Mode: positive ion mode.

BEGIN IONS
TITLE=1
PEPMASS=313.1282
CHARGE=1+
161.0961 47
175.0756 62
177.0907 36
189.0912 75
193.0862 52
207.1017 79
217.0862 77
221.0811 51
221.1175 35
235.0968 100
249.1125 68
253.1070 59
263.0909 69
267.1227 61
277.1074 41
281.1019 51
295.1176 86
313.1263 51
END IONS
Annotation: No confident match or formula. It comes off at 12.1 min.

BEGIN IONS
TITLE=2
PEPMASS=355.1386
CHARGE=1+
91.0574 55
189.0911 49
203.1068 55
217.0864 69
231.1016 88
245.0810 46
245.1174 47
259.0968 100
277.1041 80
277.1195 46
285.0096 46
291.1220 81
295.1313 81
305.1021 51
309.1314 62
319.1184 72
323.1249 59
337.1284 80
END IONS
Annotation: Ion C17H23O8+, likely [M+H]+ of C17H22O8; structure open. It comes off at 12.1 min.
Assigned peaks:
- 337.1284 = C17H21O7+ loss of H2O
- 319.1184 = C17H19O6+ loss of 2 H2O
- 305.1021 = C16H17O6+ loss of CH6O2
- 291.1220 = C16H19O5+ loss of CH2O2 + H2O
- 259.0968 = C15H15O4+ loss of C2H8O4
- 245.1174 = C15H17O3+
- 245.0810 = C14H13O4+
- 231.1016 = C14H15O3+
- 217.0864 = C13H13O3+
- 203.1068 = C13H15O2+
- 189.0911 = C12H13O2+

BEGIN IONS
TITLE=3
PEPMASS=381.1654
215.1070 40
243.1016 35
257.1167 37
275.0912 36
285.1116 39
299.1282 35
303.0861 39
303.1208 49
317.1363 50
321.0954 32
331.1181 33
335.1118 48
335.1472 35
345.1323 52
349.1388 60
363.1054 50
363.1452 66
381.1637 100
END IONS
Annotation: No annotation. It comes off at 12.1 min.

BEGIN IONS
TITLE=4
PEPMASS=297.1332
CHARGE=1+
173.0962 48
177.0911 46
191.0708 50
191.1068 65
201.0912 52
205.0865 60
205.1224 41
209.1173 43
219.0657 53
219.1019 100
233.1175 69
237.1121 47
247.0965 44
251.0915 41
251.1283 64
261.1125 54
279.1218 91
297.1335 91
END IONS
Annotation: Ion C15H21O6+, likely [M+H]+ of C15H20O6; structure open. It comes off at 12.2 min.
Assigned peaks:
- 297.1335 = C15H21O6+ precursor
- 261.1125 = C15H17O4+ loss of 2 H2O
- 251.1283 = C14H19O4+ loss of CH2O2
- 251.0915 = C13H15O5+ loss of C2H6O
- 247.0965 = C14H15O4+ loss of CH6O2
- 237.1121 = C13H17O4+ loss of C2H4O2
- 233.1175 = C14H17O3+ loss of CH2O2 + H2O
- 219.1019 = C13H15O3+ loss of C2H6O3
- 219.0657 = C12H11O4+ loss of C3H10O2
- 209.1173 = C12H17O3+ loss of C3H4O3
- 205.1224 = C13H17O2+ loss of C2H4O4
- 205.0865 = C12H13O3+ loss of C3H8O3
- 201.0912 = C13H13O2+ loss of C2H8O4
- 191.1068 = C12H15O2+
- 191.0708 = C11H11O3+
- 177.0911 = C11H13O2+
- 173.0962 = C12H13O+

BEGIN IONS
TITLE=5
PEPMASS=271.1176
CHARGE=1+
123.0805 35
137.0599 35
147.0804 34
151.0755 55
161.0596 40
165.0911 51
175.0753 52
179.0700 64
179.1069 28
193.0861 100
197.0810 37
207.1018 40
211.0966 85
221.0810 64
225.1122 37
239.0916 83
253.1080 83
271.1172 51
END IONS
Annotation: Composition C13H19O6+; not identified further. It comes off at 12.3 min.
Assigned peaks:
- 271.1172 = C13H19O6+ precursor
- 253.1080 = C13H17O5+ loss of H2O
- 239.0916 = C12H15O5+ loss of CH4O
- 225.1122 = C12H17O4+ loss of CH2O2
- 221.0810 = C12H13O4+ loss of CH6O2
- 211.0966 = C11H15O4+ loss of C2H4O2
- 207.1018 = C12H15O3+ loss of CH2O2 + H2O
- 197.0810 = C10H13O4+ loss of C3H6O2
- 193.0861 = C11H13O3+ loss of C2H6O3
- 179.1069 = C11H15O2+ loss of C2H4O4
- 179.0700 = C10H11O3+ loss of C3H8O3
- 175.0753 = C11H11O2+ loss of C2H8O4
- 165.0911 = C10H13O2+
- 161.0596 = C10H9O2+
- 151.0755 = C9H11O2+
- 147.0804 = C10H11O+
- 137.0599 = C8H9O2+
- 123.0805 = C8H11O+

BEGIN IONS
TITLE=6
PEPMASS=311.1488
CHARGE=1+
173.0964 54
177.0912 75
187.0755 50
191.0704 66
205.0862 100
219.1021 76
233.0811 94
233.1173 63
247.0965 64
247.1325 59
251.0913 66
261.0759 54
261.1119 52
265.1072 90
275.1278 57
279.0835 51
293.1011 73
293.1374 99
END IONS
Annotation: Ion C16H23O6+, likely [M+H]+ of C16H22O6; structure open. It comes off at 12.3 min.
Assigned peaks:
- 275.1278 = C16H19O4+ loss of 2 H2O
- 265.1072 = C14H17O5+ loss of C2H6O
- 261.1119 = C15H17O4+ loss of CH6O2
- 251.0913 = C13H15O5+ loss of C3H8O
- 247.1325 = C15H19O3+ loss of CH2O2 + H2O
- 247.0965 = C14H15O4+ loss of C2H8O2
- 233.1173 = C14H17O3+ loss of C2H6O3
- 233.0811 = C13H13O4+ loss of C3H10O2
- 219.1021 = C13H15O3+ loss of C3H8O3
- 205.0862 = C12H13O3+
- 191.0704 = C11H11O3+
- 177.0912 = C11H13O2+
- 173.0964 = C12H13O+

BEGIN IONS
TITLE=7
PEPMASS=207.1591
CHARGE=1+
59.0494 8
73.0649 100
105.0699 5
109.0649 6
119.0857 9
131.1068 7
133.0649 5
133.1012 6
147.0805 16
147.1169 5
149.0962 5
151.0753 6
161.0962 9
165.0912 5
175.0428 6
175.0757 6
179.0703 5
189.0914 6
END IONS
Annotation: Ion C10H23O4+, likely [M+H]+ of C10H22O4; structure open. Likely class: Organooxygen compounds. It comes off at 12.3 min.
Possible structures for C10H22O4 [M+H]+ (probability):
- COCC(C)OCC(C)OCC(C)O (23%)
- 2-[2-(2-methoxypropoxy)propoxy]propan-1-ol, COC(C)COC(C)COC(C)CO (3%)
- something else (74%)
Assigned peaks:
- 131.1068 = C7H15O2+ loss of C3H8O2
- 119.0857 = C9H11+ loss of CH12O4
- 109.0649 = C7H9O+ loss of C3H14O3
- 105.0699 = C8H9+
- 73.0649 = C4H9O+
- 59.0494 = C3H7O+

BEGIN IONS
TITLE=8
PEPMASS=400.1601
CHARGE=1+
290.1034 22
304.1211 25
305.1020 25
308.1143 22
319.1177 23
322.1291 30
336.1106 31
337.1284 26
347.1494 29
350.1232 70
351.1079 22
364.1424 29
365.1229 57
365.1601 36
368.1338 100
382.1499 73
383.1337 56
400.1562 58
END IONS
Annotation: Composition C18H26NO9+; not identified further. It comes off at 12.3 min.
Assigned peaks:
- 400.1562 = C18H26NO9+ precursor
- 383.1337 = C18H23O9+ loss of NH3
- 382.1499 = C18H24NO8+ loss of H2O
- 368.1338 = C17H22NO8+ loss of CH4O
- 365.1229 = C18H21O8+ loss of H2O + NH3
- 351.1079 = C17H19O8+ loss of CH7NO
- 350.1232 = C17H20NO7+ loss of CH6O2
- 337.1284 = C17H21O7+ loss of CH5NO2
- 322.1291 = C16H20NO6+ loss of C2H6O3
- 319.1177 = C17H19O6+ loss of CH7NO3
- 305.1020 = C16H17O6+ loss of C2H9NO3
- 290.1034 = C15H16NO5+

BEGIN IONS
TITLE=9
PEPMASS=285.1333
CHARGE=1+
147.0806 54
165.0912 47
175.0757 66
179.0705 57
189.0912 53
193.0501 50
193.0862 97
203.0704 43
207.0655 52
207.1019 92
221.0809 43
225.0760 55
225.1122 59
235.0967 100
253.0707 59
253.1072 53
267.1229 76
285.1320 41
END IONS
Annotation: Ion C14H21O6+, likely [M+H]+ of C14H20O6; structure open. It comes off at 12.4 min.
Assigned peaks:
- 285.1320 = C14H21O6+ precursor
- 267.1229 = C14H19O5+ loss of H2O
- 253.1072 = C13H17O5+ loss of CH4O
- 235.0967 = C13H15O4+ loss of CH6O2
- 225.1122 = C12H17O4+ loss of C2H4O2
- 225.0760 = C11H13O5+ loss of C3H8O
- 221.0809 = C12H13O4+ loss of C2H8O2
- 207.1019 = C12H15O3+ loss of C2H6O3
- 207.0655 = C11H11O4+ loss of C3H10O2
- 203.0704 = C12H11O3+ loss of C2H10O3
- 193.0862 = C11H13O3+ loss of C3H8O3
- 189.0912 = C12H13O2+ loss of C2H8O4
- 179.0705 = C10H11O3+
- 175.0757 = C11H11O2+
- 165.0912 = C10H13O2+
- 147.0806 = C10H11O+

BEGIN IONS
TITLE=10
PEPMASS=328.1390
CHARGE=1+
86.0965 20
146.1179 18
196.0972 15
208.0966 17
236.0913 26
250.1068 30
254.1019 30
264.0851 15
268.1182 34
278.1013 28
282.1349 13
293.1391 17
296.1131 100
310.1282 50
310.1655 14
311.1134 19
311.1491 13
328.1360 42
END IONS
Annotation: Composition C15H22NO7+; not identified further. It comes off at 12.4 min.
Assigned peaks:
- 328.1360 = C15H22NO7+ precursor
- 311.1134 = C15H19O7+ loss of NH3
- 310.1282 = C15H20NO6+ loss of H2O
- 296.1131 = C14H18NO6+ loss of CH4O
- 268.1182 = C13H18NO5+ loss of C2H4O2
- 254.1019 = C12H16NO5+ loss of C3H6O2
- 250.1068 = C13H16NO4+ loss of C2H6O3
- 236.0913 = C12H14NO4+ loss of C3H8O3
- 208.0966 = C11H14NO3+
- 196.0972 = C10H14NO3+
- 146.1179 = C7H16NO2+
- 86.0965 = C5H12N+

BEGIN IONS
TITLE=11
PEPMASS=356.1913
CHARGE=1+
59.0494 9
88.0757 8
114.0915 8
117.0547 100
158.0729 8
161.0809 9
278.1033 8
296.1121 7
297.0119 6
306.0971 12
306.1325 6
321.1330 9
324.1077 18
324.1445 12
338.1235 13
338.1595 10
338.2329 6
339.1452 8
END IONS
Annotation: Ion C14H30NO9+, likely [M+NH4]+ of C14H26O9; structure open. Likely class: Carboxylic acids and derivatives. It comes off at 12.4 min.
Possible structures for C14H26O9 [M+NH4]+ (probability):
- COC(=O)COCCOCCOCCOCCOCC(=O)OC (7%)
- O=C(O)CCOCCOCCOCCOCCOCCC(=O)O (5%)
- something else (88%)
Assigned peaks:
- 161.0809 = C7H13O4+
- 117.0547 = C5H9O3+
- 59.0494 = C3H7O+

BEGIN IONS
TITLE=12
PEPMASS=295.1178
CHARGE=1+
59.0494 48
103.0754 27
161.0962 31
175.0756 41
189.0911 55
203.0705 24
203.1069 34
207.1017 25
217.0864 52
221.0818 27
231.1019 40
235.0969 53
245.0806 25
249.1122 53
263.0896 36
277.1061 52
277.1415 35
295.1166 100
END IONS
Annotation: Composition C15H19O6+; not identified further. It comes off at 12.5 min.
Assigned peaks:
- 295.1166 = C15H19O6+ precursor
- 249.1122 = C14H17O4+ loss of CH2O2
- 245.0806 = C14H13O4+ loss of CH6O2
- 235.0969 = C13H15O4+ loss of C2H4O2
- 231.1019 = C14H15O3+ loss of CH2O2 + H2O
- 221.0818 = C12H13O4+ loss of C3H6O2
- 217.0864 = C13H13O3+ loss of C2H6O3
- 207.1017 = C12H15O3+ loss of C3H4O3
- 203.1069 = C13H15O2+ loss of C2H4O4
- 203.0705 = C12H11O3+ loss of C3H8O3
- 189.0911 = C12H13O2+
- 175.0756 = C11H11O2+
- 161.0962 = C11H13O+
- 103.0754 = C5H11O2+
- 59.0494 = C3H7O+

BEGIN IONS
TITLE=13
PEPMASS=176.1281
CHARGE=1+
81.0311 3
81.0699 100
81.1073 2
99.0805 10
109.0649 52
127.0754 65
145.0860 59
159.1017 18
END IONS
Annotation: Ion C8H18NO3+, likely [M+NH4]+ of C8H14O3; structure open. It comes off at 12.5 min.
Assigned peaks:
- 159.1017 = C8H15O3+ loss of NH3
- 145.0860 = C7H13O3+ loss of CH5N
- 127.0754 = C7H11O2+ loss of CH7NO
- 109.0649 = C7H9O+ loss of CH9NO2
- 99.0805 = C6H11O+ loss of C2H7NO2
- 81.0699 = C6H9+ loss of C2H9NO3

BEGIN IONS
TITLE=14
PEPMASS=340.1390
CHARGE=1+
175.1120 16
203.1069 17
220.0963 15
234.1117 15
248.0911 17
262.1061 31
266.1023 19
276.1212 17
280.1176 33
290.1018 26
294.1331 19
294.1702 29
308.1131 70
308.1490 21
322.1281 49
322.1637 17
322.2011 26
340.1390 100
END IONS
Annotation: Composition C16H22NO7+; not identified further. It comes off at 12.5 min.
Assigned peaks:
- 340.1390 = C16H22NO7+ precursor
- 322.1281 = C16H20NO6+ loss of H2O
- 308.1131 = C15H18NO6+ loss of CH4O
- 294.1331 = C15H20NO5+ loss of CH2O2
- 290.1018 = C15H16NO5+ loss of CH6O2
- 280.1176 = C14H18NO5+ loss of C2H4O2
- 266.1023 = C13H16NO5+ loss of C3H6O2
- 248.0911 = C13H14NO4+ loss of C3H8O3
- 234.1117 = C13H16NO3+
- 220.0963 = C12H14NO3+
- 203.1069 = C13H15O2+
- 175.1120 = C12H15O+

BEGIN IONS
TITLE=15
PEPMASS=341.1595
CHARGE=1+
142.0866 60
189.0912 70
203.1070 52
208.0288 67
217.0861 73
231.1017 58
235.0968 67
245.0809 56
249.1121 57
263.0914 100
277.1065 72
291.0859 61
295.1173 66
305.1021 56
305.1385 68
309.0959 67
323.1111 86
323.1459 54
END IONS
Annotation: Ion C17H25O7+, likely [M+H]+ of C17H24O7; structure open. It comes off at 12.5 min.
Assigned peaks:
- 305.1385 = C17H21O5+ loss of 2 H2O
- 295.1173 = C15H19O6+ loss of C2H6O
- 277.1065 = C15H17O5+ loss of C2H8O2
- 263.0914 = C14H15O5+ loss of C3H10O2
- 249.1121 = C14H17O4+ loss of C3H8O3
- 245.0809 = C14H13O4+ loss of C3H12O3
- 235.0968 = C13H15O4+
- 231.1017 = C14H15O3+
- 203.1070 = C13H15O2+
- 189.0912 = C12H13O2+

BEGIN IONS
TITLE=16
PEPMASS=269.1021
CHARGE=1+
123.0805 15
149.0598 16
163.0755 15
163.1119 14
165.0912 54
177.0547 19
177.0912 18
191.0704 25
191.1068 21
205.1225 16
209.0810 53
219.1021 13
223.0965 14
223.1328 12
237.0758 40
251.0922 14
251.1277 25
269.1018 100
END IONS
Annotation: Composition C13H17O6+; not identified further. It comes off at 12.5 min.
Assigned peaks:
- 269.1018 = C13H17O6+ precursor
- 251.0922 = C13H15O5+ loss of H2O
- 237.0758 = C12H13O5+ loss of CH4O
- 223.0965 = C12H15O4+ loss of CH2O2
- 209.0810 = C11H13O4+ loss of C2H4O2
- 191.1068 = C12H15O2+ loss of CH2O4
- 191.0704 = C11H11O3+ loss of C2H6O3
- 177.0912 = C11H13O2+ loss of C2H4O4
- 177.0547 = C10H9O3+ loss of C3H8O3
- 165.0912 = C10H13O2+
- 163.1119 = C11H15O+
- 163.0755 = C10H11O2+
- 149.0598 = C9H9O2+
- 123.0805 = C8H11O+

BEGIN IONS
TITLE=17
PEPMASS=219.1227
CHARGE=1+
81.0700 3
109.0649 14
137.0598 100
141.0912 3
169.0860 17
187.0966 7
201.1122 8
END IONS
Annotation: Ion C10H19O5+, likely [M+H]+ of C10H18O5; structure open. It comes off at 12.5 min.
Assigned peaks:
- 201.1122 = C10H17O4+ loss of H2O
- 187.0966 = C9H15O4+ loss of CH4O
- 169.0860 = C9H13O3+ loss of CH6O2
- 137.0598 = C8H9O2+ loss of C2H10O3
- 109.0649 = C7H9O+

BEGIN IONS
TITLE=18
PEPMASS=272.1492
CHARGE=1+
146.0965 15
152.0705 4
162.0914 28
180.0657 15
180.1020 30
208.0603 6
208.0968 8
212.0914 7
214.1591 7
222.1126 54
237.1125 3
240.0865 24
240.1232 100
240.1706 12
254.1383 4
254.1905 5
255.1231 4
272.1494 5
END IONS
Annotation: Composition C13H22NO5+; not identified further. It comes off at 12.5 min.
Assigned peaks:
- 272.1494 = C13H22NO5+ precursor
- 240.1232 = C12H18NO4+ loss of CH4O
- 222.1126 = C12H16NO3+ loss of CH6O2
- 212.0914 = C10H14NO4+ loss of C3H8O
- 208.0968 = C11H14NO3+ loss of C2H8O2
- 180.1020 = C10H14NO2+ loss of C3H8O3
- 162.0914 = C10H12NO+
- 152.0705 = C8H10NO2+
- 146.0965 = C10H12N+

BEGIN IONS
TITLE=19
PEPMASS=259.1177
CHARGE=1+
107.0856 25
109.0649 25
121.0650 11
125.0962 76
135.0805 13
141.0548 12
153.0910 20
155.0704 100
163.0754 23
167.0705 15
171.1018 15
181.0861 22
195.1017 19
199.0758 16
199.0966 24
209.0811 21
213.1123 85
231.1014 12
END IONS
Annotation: Composition C12H19O6+; not identified further. It comes off at 12.5 min.
Assigned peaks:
- 213.1123 = C11H17O4+ loss of CH2O2
- 209.0811 = C11H13O4+ loss of CH6O2
- 199.0966 = C10H15O4+ loss of C2H4O2
- 195.1017 = C11H15O3+ loss of CH2O2 + H2O
- 181.0861 = C10H13O3+ loss of C2H6O3
- 171.1018 = C9H15O3+ loss of C3H4O3
- 167.0705 = C9H11O3+ loss of C3H8O3
- 163.0754 = C10H11O2+ loss of C2H8O4
- 155.0704 = C8H11O3+
- 153.0910 = C9H13O2+
- 141.0548 = C7H9O3+
- 135.0805 = C9H11O+
- 125.0962 = C8H13O+
- 121.0650 = C8H9O+
- 109.0649 = C7H9O+
- 107.0856 = C8H11+

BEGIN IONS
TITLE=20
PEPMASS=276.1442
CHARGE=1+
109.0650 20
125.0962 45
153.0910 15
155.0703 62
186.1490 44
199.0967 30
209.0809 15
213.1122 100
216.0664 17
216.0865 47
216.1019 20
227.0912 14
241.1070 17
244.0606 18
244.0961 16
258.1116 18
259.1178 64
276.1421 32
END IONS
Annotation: Composition C12H22NO6+; not identified further. It comes off at 12.5 min.
Assigned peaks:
- 276.1421 = C12H22NO6+ precursor
- 259.1178 = C12H19O6+ loss of NH3
- 241.1070 = C12H17O5+ loss of H2O + NH3
- 227.0912 = C11H15O5+ loss of CH7NO
- 216.0865 = C9H14NO5+ loss of C3H8O
- 213.1122 = C11H17O4+ loss of CH5NO2
- 209.0809 = C11H13O4+ loss of CH9NO2
- 199.0967 = C10H15O4+ loss of C2H7NO2
- 186.1490 = C10H20NO2+ loss of C2H2O4
- 155.0703 = C8H11O3+
- 153.0910 = C9H13O2+
- 125.0962 = C8H13O+
- 109.0650 = C7H9O+

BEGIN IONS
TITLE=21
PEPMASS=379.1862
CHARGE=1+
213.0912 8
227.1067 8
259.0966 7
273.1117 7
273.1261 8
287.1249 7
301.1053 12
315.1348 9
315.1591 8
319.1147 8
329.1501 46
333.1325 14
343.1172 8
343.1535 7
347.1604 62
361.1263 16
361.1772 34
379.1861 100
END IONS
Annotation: Not annotated. It comes off at 12.5 min.

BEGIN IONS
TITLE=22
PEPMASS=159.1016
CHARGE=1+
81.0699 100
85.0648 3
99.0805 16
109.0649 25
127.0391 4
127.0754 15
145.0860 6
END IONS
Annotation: Ion C8H15O3+, likely [M+H]+ of C8H14O3; structure open. It comes off at 12.6 min.
Assigned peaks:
- 145.0860 = C7H13O3+ loss of CH2
- 127.0754 = C7H11O2+ loss of CH4O
- 109.0649 = C7H9O+ loss of CH6O2
- 99.0805 = C6H11O+ loss of C2H4O2
- 81.0699 = C6H9+ loss of C2H6O3

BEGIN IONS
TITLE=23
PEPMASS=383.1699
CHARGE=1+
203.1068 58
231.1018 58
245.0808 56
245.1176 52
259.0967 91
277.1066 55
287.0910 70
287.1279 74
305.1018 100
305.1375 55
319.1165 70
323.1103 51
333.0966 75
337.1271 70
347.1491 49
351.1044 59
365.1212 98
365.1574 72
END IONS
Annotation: Ion C19H27O8+, likely [M+H]+ of C19H26O8; structure open. It comes off at 12.6 min.
Assigned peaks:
- 347.1491 = C19H23O6+ loss of 2 H2O
- 305.1018 = C16H17O6+ loss of C3H10O2
- 287.1279 = C17H19O4+ loss of C2H8O4
- 287.0910 = C16H15O5+ loss of C3H12O3
- 277.1066 = C15H17O5+
- 245.1176 = C15H17O3+
- 231.1018 = C14H15O3+
- 203.1068 = C13H15O2+

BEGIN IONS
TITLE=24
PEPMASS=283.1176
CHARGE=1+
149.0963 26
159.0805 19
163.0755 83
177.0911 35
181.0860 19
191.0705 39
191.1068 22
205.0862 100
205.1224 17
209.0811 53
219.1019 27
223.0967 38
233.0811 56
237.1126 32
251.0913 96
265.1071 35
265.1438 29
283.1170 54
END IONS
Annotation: Composition C14H19O6+; not identified further. It comes off at 12.6 min.
Assigned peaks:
- 283.1170 = C14H19O6+ precursor
- 265.1071 = C14H17O5+ loss of H2O
- 251.0913 = C13H15O5+ loss of CH4O
- 237.1126 = C13H17O4+ loss of CH2O2
- 233.0811 = C13H13O4+ loss of CH6O2
- 223.0967 = C12H15O4+ loss of C2H4O2
- 219.1019 = C13H15O3+ loss of CH2O2 + H2O
- 209.0811 = C11H13O4+ loss of C3H6O2
- 205.1224 = C13H17O2+ loss of CH2O4
- 205.0862 = C12H13O3+ loss of C2H6O3
- 191.1068 = C12H15O2+ loss of C2H4O4
- 191.0705 = C11H11O3+ loss of C3H8O3
- 181.0860 = C10H13O3+
- 177.0911 = C11H13O2+
- 163.0755 = C10H11O2+
- 159.0805 = C11H11O+
- 149.0963 = C10H13O+

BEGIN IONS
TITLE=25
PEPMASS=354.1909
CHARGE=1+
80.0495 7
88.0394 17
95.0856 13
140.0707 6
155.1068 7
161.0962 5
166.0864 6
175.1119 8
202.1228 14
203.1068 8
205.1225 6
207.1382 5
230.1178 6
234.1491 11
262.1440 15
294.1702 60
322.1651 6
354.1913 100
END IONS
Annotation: Ion C18H28NO6+, likely [M+H]+ of C18H27NO6; structure open. It comes off at 12.6 min.
Possible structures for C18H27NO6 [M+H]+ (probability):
- COC(=O)CC1C(C(C)=CC=CC(C)C(=O)OC)CNC1C(=O)OC (in silico) (14%)
- something else (86%)
Assigned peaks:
- 354.1913 = C18H28NO6+ precursor
- 322.1651 = C17H24NO5+ loss of CH4O
- 294.1702 = C16H24NO4+ loss of C2H4O2
- 262.1440 = C15H20NO3+ loss of C3H8O3
- 234.1491 = C14H20NO2+
- 207.1382 = C13H19O2+
- 205.1225 = C13H17O2+
- 203.1068 = C13H15O2+
- 202.1228 = C13H16NO+
- 175.1119 = C12H15O+
- 166.0864 = C9H12NO2+
- 161.0962 = C11H13O+
- 155.1068 = C9H15O2+
- 140.0707 = C7H10NO2+
- 95.0856 = C7H11+
- 88.0394 = C3H6NO2+
- 80.0495 = C5H6N+

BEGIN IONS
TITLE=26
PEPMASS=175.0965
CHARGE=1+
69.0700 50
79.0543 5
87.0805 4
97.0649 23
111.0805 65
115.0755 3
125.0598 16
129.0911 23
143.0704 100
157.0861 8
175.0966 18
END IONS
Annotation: Composition C8H15O4+; not identified further. It comes off at 12.6 min.
Assigned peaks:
- 175.0966 = C8H15O4+ precursor
- 157.0861 = C8H13O3+ loss of H2O
- 143.0704 = C7H11O3+ loss of CH4O
- 129.0911 = C7H13O2+ loss of CH2O2
- 125.0598 = C7H9O2+ loss of CH6O2
- 111.0805 = C7H11O+ loss of CH2O2 + H2O
- 97.0649 = C6H9O+ loss of C2H6O3
- 87.0805 = C5H11O+ loss of C3H4O3
- 79.0543 = C6H7+ loss of C2H8O4
- 69.0700 = C5H9+

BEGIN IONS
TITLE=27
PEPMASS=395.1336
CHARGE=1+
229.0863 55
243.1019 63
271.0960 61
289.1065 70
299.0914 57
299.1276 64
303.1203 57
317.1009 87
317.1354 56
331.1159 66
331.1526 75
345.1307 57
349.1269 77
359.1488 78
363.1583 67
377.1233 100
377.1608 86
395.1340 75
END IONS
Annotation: Ion C19H23O9+, likely [M+H]+ of C19H22O9; structure open. It comes off at 12.6 min.
Assigned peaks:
- 395.1340 = C19H23O9+ precursor
- 377.1233 = C19H21O8+ loss of H2O
- 299.1276 = C18H19O4+ loss of CH4O5
- 299.0914 = C17H15O5+ loss of C2H8O4
- 289.1065 = C16H17O5+
- 271.0960 = C16H15O4+
- 243.1019 = C15H15O3+
- 229.0863 = C14H13O3+

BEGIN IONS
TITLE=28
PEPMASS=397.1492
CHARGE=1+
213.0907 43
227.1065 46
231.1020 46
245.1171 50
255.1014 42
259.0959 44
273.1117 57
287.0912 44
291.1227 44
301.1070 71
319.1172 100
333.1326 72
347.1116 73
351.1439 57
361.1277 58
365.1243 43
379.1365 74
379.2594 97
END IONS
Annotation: Ion C19H25O9+, likely [M+H]+ of C19H24O9; structure open. It comes off at 12.7 min.
Assigned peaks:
- 365.1243 = C18H21O8+ loss of CH4O
- 361.1277 = C19H21O7+ loss of 2 H2O
- 351.1439 = C18H23O7+ loss of CH2O2
- 333.1326 = C18H21O6+ loss of CH2O2 + H2O
- 319.1172 = C17H19O6+ loss of C2H6O3
- 301.1070 = C17H17O5+ loss of C2H8O4
- 291.1227 = C16H19O5+
- 287.0912 = C16H15O5+
- 273.1117 = C16H17O4+
- 259.0959 = C15H15O4+
- 255.1014 = C16H15O3+
- 245.1171 = C15H17O3+
- 231.1020 = C14H15O3+
- 227.1065 = C15H15O2+
- 213.0907 = C14H13O2+

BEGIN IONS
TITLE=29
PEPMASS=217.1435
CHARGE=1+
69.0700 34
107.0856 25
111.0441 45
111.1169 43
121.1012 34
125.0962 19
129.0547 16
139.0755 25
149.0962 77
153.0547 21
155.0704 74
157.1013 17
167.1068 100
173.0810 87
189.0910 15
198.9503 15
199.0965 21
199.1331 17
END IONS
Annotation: Ion C11H21O4+, likely [M+H]+ of C11H20O4; structure open. It comes off at 12.7 min.
Assigned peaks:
- 199.1331 = C11H19O3+ loss of H2O
- 173.0810 = C8H13O4+ loss of C3H8
- 167.1068 = C10H15O2+ loss of CH6O2
- 155.0704 = C8H11O3+ loss of C3H10O
- 149.0962 = C10H13O+ loss of CH8O3
- 139.0755 = C8H11O2+ loss of C3H10O2
- 129.0547 = C6H9O3+ loss of C5H12O
- 125.0962 = C8H13O+ loss of C3H8O3
- 121.1012 = C9H13+ loss of C2H8O4
- 111.1169 = C8H15+
- 111.0441 = C6H7O2+
- 107.0856 = C8H11+
- 69.0700 = C5H9+

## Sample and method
Source given for the study: environmental samples
Preparation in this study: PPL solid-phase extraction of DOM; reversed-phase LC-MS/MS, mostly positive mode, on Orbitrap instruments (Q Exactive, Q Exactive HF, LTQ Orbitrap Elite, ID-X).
Extract: PPL solid-phase extraction
Method: laboratory 24
Material: algae extract 45% in marine DOM
Study: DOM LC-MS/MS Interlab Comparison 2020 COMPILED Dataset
